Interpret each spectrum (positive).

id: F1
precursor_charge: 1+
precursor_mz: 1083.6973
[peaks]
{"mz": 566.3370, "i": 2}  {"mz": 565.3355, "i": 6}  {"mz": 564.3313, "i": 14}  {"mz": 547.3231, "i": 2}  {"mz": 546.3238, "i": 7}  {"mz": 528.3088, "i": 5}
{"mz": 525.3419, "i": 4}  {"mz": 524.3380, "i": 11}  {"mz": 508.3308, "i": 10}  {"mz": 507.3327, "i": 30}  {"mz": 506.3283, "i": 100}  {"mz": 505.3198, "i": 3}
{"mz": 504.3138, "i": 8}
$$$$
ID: Ion formula C58H103N2O12S2+; adduct and structure open. RT = 5.4 min.
Chance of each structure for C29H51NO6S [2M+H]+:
30% 3alpha,7alpha-dihydroxy-5beta-cholestan-26-oyl taurine, CC(CCCC(C)C1CCC2C3C(O)CC4CC(O)CCC4(C)C3CCC12C)C(=O)NCCS(=O)(=O)O
70% not listed

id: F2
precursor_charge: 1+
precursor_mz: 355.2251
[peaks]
{"mz": 355.2216, "i": 3}(precursor)  {"mz": 337.2118, "i": 4}  {"mz": 300.1646, "i": 4}  {"mz": 299.1633, "i": 15}(C19H23O3+)  {"mz": 295.2071, "i": 3}  {"mz": 282.1561, "i": 20}
{"mz": 281.1524, "i": 100}(C19H21O2+)  {"mz": 271.1691, "i": 5}(C18H23O2+)  {"mz": 266.1323, "i": 4}  {"mz": 258.1562, "i": 4}  {"mz": 257.1518, "i": 10}(C17H21O2+)  {"mz": 240.1448, "i": 8}
{"mz": 239.1423, "i": 57}(C17H19O+)  {"mz": 230.1622, "i": 4}  {"mz": 229.1571, "i": 18}(C16H21O+)  {"mz": 225.0888, "i": 10}(C15H13O2+)  {"mz": 224.1219, "i": 3}  {"mz": 215.1079, "i": 9}
{"mz": 201.0902, "i": 7}(C13H13O2+)  {"mz": 197.0928, "i": 4}  {"mz": 183.0795, "i": 4}  {"mz": 173.0959, "i": 14}(C12H13O+)
$$$$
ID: Ion formula C23H31O3+; adduct and structure open. RT = 6.3 min

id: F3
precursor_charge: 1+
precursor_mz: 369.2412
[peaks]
{"mz": 339.2252, "i": 3}  {"mz": 338.2175, "i": 20}  {"mz": 337.2140, "i": 100}(C23H29O2+)  {"mz": 319.2037, "i": 3}  {"mz": 281.1509, "i": 9}(C19H21O2+)  {"mz": 263.1400, "i": 3}
{"mz": 253.1584, "i": 3}  {"mz": 225.0916, "i": 4}  {"mz": 207.0815, "i": 3}  {"mz": 201.1282, "i": 6}  {"mz": 200.1202, "i": 2}  {"mz": 189.1247, "i": 2}
{"mz": 187.1110, "i": 4}(C13H15O+)  {"mz": 177.1262, "i": 3}  {"mz": 173.1328, "i": 3}  {"mz": 161.0962, "i": 2}  {"mz": 159.1145, "i": 2}  {"mz": 150.0984, "i": 2}
{"mz": 149.0949, "i": 20}(C10H13O+)  {"mz": 147.1152, "i": 2}  {"mz": 145.0997, "i": 3}  {"mz": 131.0827, "i": 2}
$$$$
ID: Ion formula C24H33O3+; adduct and structure open. RT = 6.6 min

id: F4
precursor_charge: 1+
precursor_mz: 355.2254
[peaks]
{"mz": 337.2110, "i": 8}  {"mz": 299.1632, "i": 7}(C19H23O3+)  {"mz": 283.1624, "i": 6}  {"mz": 282.1564, "i": 21}  {"mz": 281.1518, "i": 100}(C19H21O2+)  {"mz": 257.1506, "i": 9}
{"mz": 243.0940, "i": 7}  {"mz": 240.1441, "i": 7}  {"mz": 239.1433, "i": 58}  {"mz": 229.1574, "i": 17}(C16H21O+)  {"mz": 225.0894, "i": 10}(C15H13O2+)  {"mz": 224.1171, "i": 7}
{"mz": 215.1022, "i": 12}  {"mz": 201.0907, "i": 13}(C13H13O2+)  {"mz": 184.0747, "i": 18}  {"mz": 183.0808, "i": 8}  {"mz": 178.1296, "i": 8}  {"mz": 177.1265, "i": 73}(C12H17O+)
{"mz": 173.0992, "i": 11}  {"mz": 137.0934, "i": 13}  {"mz": 137.0581, "i": 14}(C8H9O2+)  {"mz": 135.1166, "i": 6}(C10H15+)
$$$$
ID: Ion formula C23H31O3+; adduct and structure open. RT = 7.1 min

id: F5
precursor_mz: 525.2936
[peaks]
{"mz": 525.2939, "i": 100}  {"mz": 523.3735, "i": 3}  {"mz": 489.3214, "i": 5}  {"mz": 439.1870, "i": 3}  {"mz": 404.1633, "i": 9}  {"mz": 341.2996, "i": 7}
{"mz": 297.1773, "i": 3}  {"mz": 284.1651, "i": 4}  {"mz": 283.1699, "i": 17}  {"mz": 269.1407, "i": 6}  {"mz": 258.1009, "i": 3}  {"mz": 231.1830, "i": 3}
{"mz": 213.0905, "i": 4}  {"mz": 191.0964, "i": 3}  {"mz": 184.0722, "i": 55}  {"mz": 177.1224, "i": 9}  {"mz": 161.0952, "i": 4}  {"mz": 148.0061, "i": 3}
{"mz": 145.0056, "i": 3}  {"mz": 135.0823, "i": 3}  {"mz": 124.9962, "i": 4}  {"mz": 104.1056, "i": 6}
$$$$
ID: Unassigned. RT = 7.4 min

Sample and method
Source given for the study: animalia
MS platform: maXis
Preparation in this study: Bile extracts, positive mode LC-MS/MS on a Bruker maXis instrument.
Method: positive mode LC-MS/MS, maXis
Material: bile
Data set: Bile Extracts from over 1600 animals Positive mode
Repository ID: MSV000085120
